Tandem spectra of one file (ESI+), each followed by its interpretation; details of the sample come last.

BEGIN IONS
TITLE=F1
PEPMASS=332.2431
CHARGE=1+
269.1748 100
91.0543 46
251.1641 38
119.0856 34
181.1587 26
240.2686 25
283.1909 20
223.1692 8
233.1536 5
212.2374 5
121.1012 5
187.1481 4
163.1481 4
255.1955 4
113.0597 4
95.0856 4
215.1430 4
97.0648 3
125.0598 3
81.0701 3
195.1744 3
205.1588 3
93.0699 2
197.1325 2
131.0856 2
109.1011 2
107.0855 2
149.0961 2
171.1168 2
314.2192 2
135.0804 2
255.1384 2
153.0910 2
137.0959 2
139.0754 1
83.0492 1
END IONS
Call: Composition C17H34NO5+; not identified further. Estimated probability 0.98. RT = 10.1 min.
Peaks: 283.1909: C16H27O4+ (CH7NO lost) | 269.1748: C15H25O4+ (C2H9NO lost) | 251.1641: C15H23O3+ (C2H11NO2 lost) | 233.1536: C15H21O2+ (C2H13NO3 lost) | 223.1692: C14H23O2+ | 212.2374: C14H30N+ | 187.1481: C14H19+ | 181.1587: C12H21O+ | 121.1012: C9H13+ | 119.0856: C9H11+ | 91.0543: C7H7+

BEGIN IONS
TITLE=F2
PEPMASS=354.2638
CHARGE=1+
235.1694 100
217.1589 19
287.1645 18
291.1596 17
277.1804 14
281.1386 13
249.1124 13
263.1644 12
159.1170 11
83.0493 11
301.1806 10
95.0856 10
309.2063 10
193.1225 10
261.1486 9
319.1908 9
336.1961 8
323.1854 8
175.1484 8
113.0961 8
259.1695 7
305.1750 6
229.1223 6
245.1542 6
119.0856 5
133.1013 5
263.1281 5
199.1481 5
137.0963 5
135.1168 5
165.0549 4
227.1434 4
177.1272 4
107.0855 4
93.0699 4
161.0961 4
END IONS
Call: Ion C20H36NO4+, likely [M+NH4]+ of C20H32O4; structure open. Class: Prenol lipids. Estimated probability 0.97. RT = 10.1 min.
Peaks: 309.2063: C18H29O4+ (C2H7N lost) | 277.1804: C17H25O3+ (C3H11NO lost) | 259.1695: C17H23O2+ (C3H13NO2 lost) | 235.1694: C15H23O2+ | 193.1225: C12H17O2+ | 175.1484: C13H19+ | 165.0549: C9H9O3+ | 159.1170: C12H15+ | 137.0963: C9H13O+ | 135.1168: C10H15+ | 133.1013: C10H13+ | 119.0856: C9H11+ | 113.0961: C7H13O+ | 95.0856: C7H11+ | 83.0493: C5H7O+

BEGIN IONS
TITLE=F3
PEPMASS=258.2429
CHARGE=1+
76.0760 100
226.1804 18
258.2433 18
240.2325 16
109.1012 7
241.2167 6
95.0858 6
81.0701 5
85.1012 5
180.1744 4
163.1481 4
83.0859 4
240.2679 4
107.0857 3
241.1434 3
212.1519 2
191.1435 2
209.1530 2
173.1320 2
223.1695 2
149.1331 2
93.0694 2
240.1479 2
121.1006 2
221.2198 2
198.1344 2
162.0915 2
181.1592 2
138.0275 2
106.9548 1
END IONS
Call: Ion C15H32NO2+, likely [M+H]+ of C15H31NO2; structure open. Class: Fatty Acyls. Estimated probability 0.98. RT = 9.9 min.
Peaks: 258.2433: C15H32NO2+ (precursor) | 241.2167: C15H29O2+ (NH3 lost) | 240.2325: C15H30NO+ (H2O lost) | 180.1744: C12H22N+ (C3H10O2 lost) | 163.1481: C12H19+ (C3H13NO2 lost) | 109.1012: C8H13+ | 95.0858: C7H11+ | 85.1012: C6H13+ | 81.0701: C6H9+ | 76.0760: C3H10NO+

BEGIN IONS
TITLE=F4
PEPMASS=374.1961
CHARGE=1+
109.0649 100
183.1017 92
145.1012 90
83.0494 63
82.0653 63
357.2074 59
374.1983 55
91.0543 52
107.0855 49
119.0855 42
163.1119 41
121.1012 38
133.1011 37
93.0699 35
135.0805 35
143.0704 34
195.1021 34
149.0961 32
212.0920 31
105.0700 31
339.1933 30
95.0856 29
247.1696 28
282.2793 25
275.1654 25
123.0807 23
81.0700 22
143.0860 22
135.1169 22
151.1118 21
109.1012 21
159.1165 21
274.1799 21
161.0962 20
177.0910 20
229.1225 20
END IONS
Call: The ion is best explained as C21H28NO5+. RT = 9.7 min.
Peaks: 374.1983: C21H28NO5+ (precursor) | 275.1654: C17H23O3+ (C4H5NO2 lost) | 274.1799: C17H24NO2+ | 247.1696: C16H23O2+ | 229.1225: C15H17O2+ | 212.0920: C10H14NO4+ | 195.1021: C11H15O3+ | 183.1017: C10H15O3+ | 177.0910: C11H13O2+ | 163.1119: C11H15O+ | 161.0962: C11H13O+ | 159.1165: C12H15+ | 151.1118: C10H15O+ | 149.0961: C10H13O+ | 145.1012: C11H13+ | 143.0860: C11H11+ | 143.0704: C7H11O3+ | 135.1169: C10H15+ | 135.0805: C9H11O+ | 133.1011: C10H13+ | 123.0807: C8H11O+ | 121.1012: C9H13+ | 119.0855: C9H11+ | 109.1012: C8H13+ | 109.0649: C7H9O+ | 107.0855: C8H11+ | 105.0700: C8H9+ | 95.0856: C7H11+ | 93.0699: C7H9+ | 91.0543: C7H7+ | 83.0494: C5H7O+ | 81.0700: C6H9+

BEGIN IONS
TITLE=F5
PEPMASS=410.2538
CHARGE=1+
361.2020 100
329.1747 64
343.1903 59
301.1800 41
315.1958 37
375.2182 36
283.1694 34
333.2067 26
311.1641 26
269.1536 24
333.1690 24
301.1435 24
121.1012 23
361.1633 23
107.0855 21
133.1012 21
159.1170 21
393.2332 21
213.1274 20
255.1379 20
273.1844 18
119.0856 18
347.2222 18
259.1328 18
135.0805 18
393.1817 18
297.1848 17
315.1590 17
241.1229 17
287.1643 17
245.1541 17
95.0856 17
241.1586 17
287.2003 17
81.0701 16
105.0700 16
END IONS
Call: Ion C22H36NO6+, likely [M+NH4]+ of C22H32O6; structure open. Estimated probability 0.97. RT = 9.9 min.
Peaks: 361.2020: C21H29O5+ (CH7NO lost) | 347.2222: C21H31O4+ (CH5NO2 lost) | 343.1903: C21H27O4+ (CH9NO2 lost) | 333.2067: C20H29O4+ (C2H7NO2 lost) | 329.1747: C20H25O4+ (C2H11NO2 lost) | 315.1958: C20H27O3+ (C2H9NO3 lost) | 315.1590: C19H23O4+ (C3H13NO2 lost) | 311.1641: C20H23O3+ (C2H13NO3 lost) | 301.1800: C19H25O3+ | 297.1848: C20H25O2+ | 287.2003: C19H27O2+ | 283.1694: C19H23O2+ | 273.1844: C18H25O2+ | 245.1541: C16H21O2+ | 213.1274: C15H17O+ | 159.1170: C12H15+ | 135.0805: C9H11O+ | 133.1012: C10H13+ | 121.1012: C9H13+ | 119.0856: C9H11+ | 107.0855: C8H11+ | 105.0700: C8H9+ | 95.0856: C7H11+ | 81.0701: C6H9+

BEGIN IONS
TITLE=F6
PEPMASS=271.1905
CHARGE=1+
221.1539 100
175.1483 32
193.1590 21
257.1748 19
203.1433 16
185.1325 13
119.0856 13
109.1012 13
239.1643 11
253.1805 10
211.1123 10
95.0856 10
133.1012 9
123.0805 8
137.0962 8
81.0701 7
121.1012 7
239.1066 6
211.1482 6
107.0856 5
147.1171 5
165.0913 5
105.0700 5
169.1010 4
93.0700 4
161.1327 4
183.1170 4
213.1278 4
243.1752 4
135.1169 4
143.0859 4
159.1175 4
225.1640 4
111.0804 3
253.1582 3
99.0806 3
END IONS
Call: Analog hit: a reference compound | CC(C(=O)O)=C1CCC2(C)CCC(O)C(C)C2C1=O | [M+H]+ | delta +4.0313 | +H4. 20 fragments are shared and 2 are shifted. Ion C15H27O4+, neutral C15H26O4. The link is tentative. RT = 9.7 min.
Peaks: 253.1805: C15H25O3+ (H2O lost) | 221.1539: C14H21O2+ (CH6O2 lost) | 203.1433: C14H19O+ (CH8O3 lost) | 193.1590: C13H21O+ (C2H6O3 lost) | 185.1325: C14H17+ (CH10O4 lost) | 175.1483: C13H19+ (C2H8O4 lost) | 161.1327: C12H17+ | 159.1175: C12H15+ | 147.1171: C11H15+ | 143.0859: C11H11+ | 137.0962: C9H13O+ | 135.1169: C10H15+ | 133.1012: C10H13+ | 123.0805: C8H11O+ | 121.1012: C9H13+ | 119.0856: C9H11+ | 111.0804: C7H11O+ | 109.1012: C8H13+ | 107.0856: C8H11+ | 105.0700: C8H9+ | 95.0856: C7H11+ | 93.0700: C7H9+ | 81.0701: C6H9+

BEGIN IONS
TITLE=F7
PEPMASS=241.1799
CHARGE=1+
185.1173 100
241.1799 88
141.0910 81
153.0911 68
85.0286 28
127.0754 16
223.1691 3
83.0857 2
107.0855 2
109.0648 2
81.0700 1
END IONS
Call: Composition C14H25O3+; not identified further. Estimated probability 1.00. RT = 10.0 min.
Peaks: 241.1799: C14H25O3+ (precursor) | 185.1173: C10H17O3+ (C4H8 lost) | 153.0911: C9H13O2+ (C5H12O lost) | 141.0910: C8H13O2+ | 127.0754: C7H11O2+ | 85.0286: C4H5O2+

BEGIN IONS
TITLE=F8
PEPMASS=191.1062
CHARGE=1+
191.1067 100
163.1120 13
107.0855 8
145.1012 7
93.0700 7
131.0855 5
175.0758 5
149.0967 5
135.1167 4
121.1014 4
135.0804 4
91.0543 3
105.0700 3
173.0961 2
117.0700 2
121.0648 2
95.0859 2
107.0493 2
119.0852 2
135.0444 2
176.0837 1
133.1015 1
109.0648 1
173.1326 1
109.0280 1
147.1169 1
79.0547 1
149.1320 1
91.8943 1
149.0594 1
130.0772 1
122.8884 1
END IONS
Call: Composition C12H15O2+; not identified further. Estimated probability 1.00. RT = 10.0 min.
Peaks: 191.1067: C12H15O2+ (precursor) | 176.0837: C11H12O2+• | 175.0758: C11H11O2+ (CH4 lost) | 173.0961: C12H13O+ (H2O lost) | 163.1120: C11H15O+ (CO lost) | 149.0967: C10H13O+ (C2H2O lost) | 149.0594: C9H9O2+ (C3H6 lost) | 147.1169: C11H15+ (CO2 lost) | 145.1012: C11H13+ (CH2O2 lost) | 135.1167: C10H15+ (C2O2 lost) | 135.0804: C9H11O+ (C3H4O lost) | 135.0444: C8H7O2+ (C4H8 lost) | 133.1015: C10H13+ (C2H2O2 lost) | 131.0855: C10H11+ (C2H4O2 lost) | 121.1014: C9H13+ (C3H2O2 lost) | 121.0648: C8H9O+ (C4H6O lost) | 119.0852: C9H11+ (C3H4O2 lost) | 117.0700: C9H9+ (C3H6O2 lost) | 109.0648: C7H9O+ (C5H6O lost) | 109.0280: C6H5O2+ (C6H10 lost) | 107.0855: C8H11+ (C4H4O2 lost) | 107.0493: C7H7O+ (C5H8O lost) | 105.0700: C8H9+ (C4H6O2 lost) | 95.0859: C7H11+ (C5H4O2 lost) | 93.0700: C7H9+ (C5H6O2 lost) | 91.0543: C7H7+ | 79.0547: C6H7+

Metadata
Source given for the study: Ocean Environmental Samples
Mass spectrometer: Q Exactive
Run details: method: Q Exactive LC-MS
Data set: 220420 PlumesBlooms EnvMetabOrbi
